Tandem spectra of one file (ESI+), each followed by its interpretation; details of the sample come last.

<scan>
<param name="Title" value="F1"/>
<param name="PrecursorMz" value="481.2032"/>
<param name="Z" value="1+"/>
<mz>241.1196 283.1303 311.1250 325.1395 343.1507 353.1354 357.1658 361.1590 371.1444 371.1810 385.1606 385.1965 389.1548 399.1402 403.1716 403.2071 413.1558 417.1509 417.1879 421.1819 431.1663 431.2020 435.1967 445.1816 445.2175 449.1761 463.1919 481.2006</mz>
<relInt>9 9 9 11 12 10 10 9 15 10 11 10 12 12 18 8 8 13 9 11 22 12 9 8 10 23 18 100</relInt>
<assignment>"C16H17O2+" "C18H19O3+ (C6H14O7 lost)" "" "" "C20H23O5+ (C4H10O5 lost)" "C21H21O5+ (C3H12O5 lost)" "C21H25O5+ (C3H8O5 lost)" "" "C21H23O6+ (C3H10O4 lost)" "C22H27O5+ (C2H6O5 lost)" "C22H25O6+ (C2H8O4 lost)" "C23H29O5+ (CH4O5 lost)" "C21H25O7+ (C3H8O3 lost)" "C22H23O7+ (C2H10O3 lost)" "C22H27O7+ (C2H6O3 lost)" "C23H31O6+ (CH2O4 lost)" "C23H25O7+ (CH8O3 lost)" "C22H25O8+ (C2H8O2 lost)" "" "C22H29O8+ (C2H4O2 lost)" "C23H27O8+ (CH6O2 lost)" "" "C23H31O8+ (CH2O2 lost)" "C24H29O8+ (2 H2O lost)" "" "C23H29O9+ (CH4O lost)" "C24H31O9+ (H2O lost)" "C24H33O10+ (precursor)"</assignment>
</scan>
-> Composition C24H33O10+; not identified further. This ion alone may not settle the call. Confidence 0.95. Eluted at 423 s.

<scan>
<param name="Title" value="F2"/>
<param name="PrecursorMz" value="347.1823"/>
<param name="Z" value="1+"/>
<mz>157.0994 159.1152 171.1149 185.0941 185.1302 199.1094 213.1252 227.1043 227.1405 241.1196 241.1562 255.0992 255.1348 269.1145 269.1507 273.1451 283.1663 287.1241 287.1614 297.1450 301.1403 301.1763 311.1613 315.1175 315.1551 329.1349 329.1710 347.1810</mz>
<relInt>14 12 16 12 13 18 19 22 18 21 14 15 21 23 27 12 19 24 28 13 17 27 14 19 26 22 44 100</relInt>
<assignment>"C12H13+ (C8H14O5 lost)" "C12H15+ (C8H12O5 lost)" "C13H15+ (C7H12O5 lost)" "C13H13O+ (C7H14O4 lost)" "C14H17+ (C6H10O5 lost)" "C14H15O+ (C6H12O4 lost)" "C15H17O+ (C5H10O4 lost)" "C15H15O2+ (C5H12O3 lost)" "C16H19O+ (C4H8O4 lost)" "C16H17O2+ (C4H10O3 lost)" "C17H21O+ (C3H6O4 lost)" "" "C17H19O2+ (C3H8O3 lost)" "C17H17O3+ (C3H10O2 lost)" "C18H21O2+ (C2H6O3 lost)" "C17H21O3+ (C3H6O2 lost)" "C19H23O2+ (CH2O2 + H2O lost)" "C17H19O4+ (C3H8O lost)" "C18H23O3+ (C2H4O2 lost)" "C19H21O3+ (CH6O2 lost)" "C18H21O4+ (C2H6O lost)" "C19H25O3+ (CH2O2 lost)" "C20H23O3+ (2 H2O lost)" "" "C19H23O4+ (CH4O lost)" "" "C20H25O4+ (H2O lost)" "C20H27O5+ (precursor)"</assignment>
</scan>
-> Composition C20H27O5+; not identified further. Confidence 1.00. Eluted at 432 s.

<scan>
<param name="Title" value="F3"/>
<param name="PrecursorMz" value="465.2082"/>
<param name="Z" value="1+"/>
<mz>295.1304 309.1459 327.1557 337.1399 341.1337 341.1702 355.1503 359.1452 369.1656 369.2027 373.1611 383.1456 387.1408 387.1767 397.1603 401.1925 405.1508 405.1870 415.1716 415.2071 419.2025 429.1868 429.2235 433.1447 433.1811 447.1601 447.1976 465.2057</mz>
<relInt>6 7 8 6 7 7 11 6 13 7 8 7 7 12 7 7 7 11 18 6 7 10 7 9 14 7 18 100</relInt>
<assignment>"" "" "C20H23O4+ (C4H10O5 lost)" "C21H21O4+ (C3H12O5 lost)" "" "C21H25O4+ (C3H8O5 lost)" "C21H23O5+ (C3H10O4 lost)" "C20H23O6+ (C4H10O3 lost)" "C22H25O5+ (C2H8O4 lost)" "C23H29O4+ (CH4O5 lost)" "C21H25O6+ (C3H8O3 lost)" "C22H23O6+ (C2H10O3 lost)" "C21H23O7+ (C3H10O2 lost)" "C22H27O6+ (C2H6O3 lost)" "C23H25O6+ (CH8O3 lost)" "C23H29O6+ (CH2O2 + H2O lost)" "C21H25O8+ (C3H8O lost)" "C22H29O7+ (C2H4O2 lost)" "C23H27O7+ (CH6O2 lost)" "" "C23H31O7+ (CH2O2 lost)" "C24H29O7+ (2 H2O lost)" "" "" "C23H29O8+ (CH4O lost)" "" "C24H31O8+ (H2O lost)" "C24H33O9+ (precursor)"</assignment>
</scan>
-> C24H33O9+; most likely C24H32O9 as [M+H]+. No structure assigned. Confidence 0.84. Eluted at 424 s.

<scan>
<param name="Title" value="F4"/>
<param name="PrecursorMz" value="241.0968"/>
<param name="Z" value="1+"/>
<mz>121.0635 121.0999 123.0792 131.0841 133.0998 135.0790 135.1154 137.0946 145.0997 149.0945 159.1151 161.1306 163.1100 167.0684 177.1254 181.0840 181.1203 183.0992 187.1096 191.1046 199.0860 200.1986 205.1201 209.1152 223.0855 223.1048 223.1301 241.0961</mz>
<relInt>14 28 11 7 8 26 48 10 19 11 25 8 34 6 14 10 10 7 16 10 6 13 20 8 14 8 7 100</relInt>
<assignment>"C8H9O+ (C5H9ClO lost)" "C9H13+ (C4H5ClO2 lost)" "C8H11O+ (C5H7ClO lost)" "C10H11+ (C3H7ClO2 lost)" "C10H13+ (C3H5ClO2 lost)" "C9H11O+ (C4H7ClO lost)" "C10H15+ (C3H3ClO2 lost)" "C9H13O+ (C4H5ClO lost)" "C11H13+ (C2H5ClO2 lost)" "C10H13O+ (C3H5ClO lost)" "C12H15+ (CH3ClO2 lost)" "C12H17+ (CHClO2 lost)" "C11H15O+ (C2H3ClO lost)" "" "C12H17O+ (CHClO lost)" "" "C11H17O2+ (C2HCl lost)" "" "C13H15O+ (H3ClO lost)" "C12H15O2+ (CH3Cl lost)" "C11H16ClO+ (C2H2O lost)" "" "C13H17O2+ (HCl lost)" "" "C13H16ClO+ (H2O lost)" "" "" "C13H18ClO2+ (precursor)"</assignment>
</scan>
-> Composition C13H18ClO2+; not identified further. Confidence 0.99. Eluted at 431 s.

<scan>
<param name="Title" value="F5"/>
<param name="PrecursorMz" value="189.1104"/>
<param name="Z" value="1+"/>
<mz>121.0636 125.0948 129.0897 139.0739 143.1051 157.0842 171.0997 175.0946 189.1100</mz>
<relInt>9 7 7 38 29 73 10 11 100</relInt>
<assignment>"C8H9O+ (CH8O3 lost)" "C8H13O+ (CH2O2 + H2O lost)" "C7H13O2+ (C2H4O2 lost)" "C8H11O2+ (CH6O2 lost)" "C8H15O2+ (CH2O2 lost)" "C8H13O3+ (CH4O lost)" "C9H15O3+ (H2O lost)" "C8H15O4+ (CH2 lost)" "C9H17O4+ (precursor)"</assignment>
</scan>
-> Composition C9H17O4+; not identified further. Confidence 1.00. Eluted at 432 s.

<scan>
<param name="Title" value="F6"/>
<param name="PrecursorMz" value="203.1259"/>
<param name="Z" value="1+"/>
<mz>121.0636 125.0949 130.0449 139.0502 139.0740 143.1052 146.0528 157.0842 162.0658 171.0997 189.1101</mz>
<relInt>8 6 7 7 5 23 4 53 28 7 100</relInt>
<assignment>"C8H9O+ (C2H10O3 lost)" "C8H13O+ (C2H6O3 lost)" "" "" "C8H11O2+ (C2H8O2 lost)" "C8H15O2+ (C2H4O2 lost)" "" "C8H13O3+ (C2H6O lost)" "" "C9H15O3+ (CH4O lost)" "C9H17O4+ (CH2 lost)"</assignment>
</scan>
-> C10H19O4+; most likely C10H18O4 as [M+H]+. No structure assigned. Confidence 0.95. Eluted at 432 s.

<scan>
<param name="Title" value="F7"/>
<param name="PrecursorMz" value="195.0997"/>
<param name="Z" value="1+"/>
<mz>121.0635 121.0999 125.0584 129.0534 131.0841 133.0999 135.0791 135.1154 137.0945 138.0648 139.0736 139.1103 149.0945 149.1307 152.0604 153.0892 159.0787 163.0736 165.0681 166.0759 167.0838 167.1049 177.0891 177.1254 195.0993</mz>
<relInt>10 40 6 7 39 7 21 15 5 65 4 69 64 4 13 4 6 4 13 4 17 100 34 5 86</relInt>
<assignment>"C8H9O+ (C3H6O2 lost)" "C9H13+ (C2H2O3 lost)" "C7H9O2+ (C4H6O lost)" "C6H9O3+ (C5H6 lost)" "C10H11+ (CH2O2 + H2O lost)" "C10H13+ (CH2O3 lost)" "C9H11O+ (C2H4O2 lost)" "" "C9H13O+ (C2H2O2 lost)" "" "" "C9H15O+ (C2O2 lost)" "C10H13O+ (CH2O2 lost)" "" "" "" "C11H11O+ (2 H2O lost)" "C10H11O2+ (CH4O lost)" "" "" "" "C10H15O2+ (CO lost)" "C11H13O2+ (H2O lost)" "" "C11H15O3+ (precursor)"</assignment>
</scan>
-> Composition C11H15O3+; not identified further. Confidence 1.00. Eluted at 430 s.

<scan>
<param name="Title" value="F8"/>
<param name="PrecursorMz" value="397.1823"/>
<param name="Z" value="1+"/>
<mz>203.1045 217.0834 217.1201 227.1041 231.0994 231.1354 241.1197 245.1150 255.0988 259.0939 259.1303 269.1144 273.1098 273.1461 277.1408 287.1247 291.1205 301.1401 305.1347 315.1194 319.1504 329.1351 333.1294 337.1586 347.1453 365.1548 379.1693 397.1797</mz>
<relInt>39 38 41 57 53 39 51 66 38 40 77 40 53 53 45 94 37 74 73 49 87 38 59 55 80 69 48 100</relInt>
<assignment>"C13H15O2+ (C7H14O6 lost)" "C13H13O3+ (C7H16O5 lost)" "C14H17O2+ (C6H12O6 lost)" "" "C14H15O3+ (C6H14O5 lost)" "C15H19O2+ (C5H10O6 lost)" "" "C15H17O3+ (C5H12O5 lost)" "" "" "C16H19O3+ (C4H10O5 lost)" "C17H17O3+ (C3H12O5 lost)" "" "C17H21O3+ (C3H8O5 lost)" "C16H21O4+ (C4H8O4 lost)" "C17H19O4+ (C3H10O4 lost)" "C16H19O5+ (C4H10O3 lost)" "C18H21O4+ (C2H8O4 lost)" "C17H21O5+ (C3H8O3 lost)" "C18H19O5+ (C2H10O3 lost)" "C18H23O5+ (C2H6O3 lost)" "C19H21O5+ (CH8O3 lost)" "C18H21O6+ (C2H8O2 lost)" "" "C19H23O6+ (CH6O2 lost)" "C19H25O7+ (CH4O lost)" "" "C20H29O8+ (precursor)"</assignment>
</scan>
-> C20H29O8+; most likely C20H28O8 as [M+H]+. No structure assigned. Confidence 0.96. Eluted at 426 s.

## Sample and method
Listed for the study as a whole: Synechococcus, environmental samples
Mass spectrometer: Orbitrap Fusion
Preparation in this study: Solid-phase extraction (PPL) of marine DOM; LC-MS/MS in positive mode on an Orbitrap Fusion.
Material: algal extract diluted in marine DOM
Method: positive mode MS2, Orbitrap Fusion
Dataset: DOM Interlab-LCMS 2021 - lab20
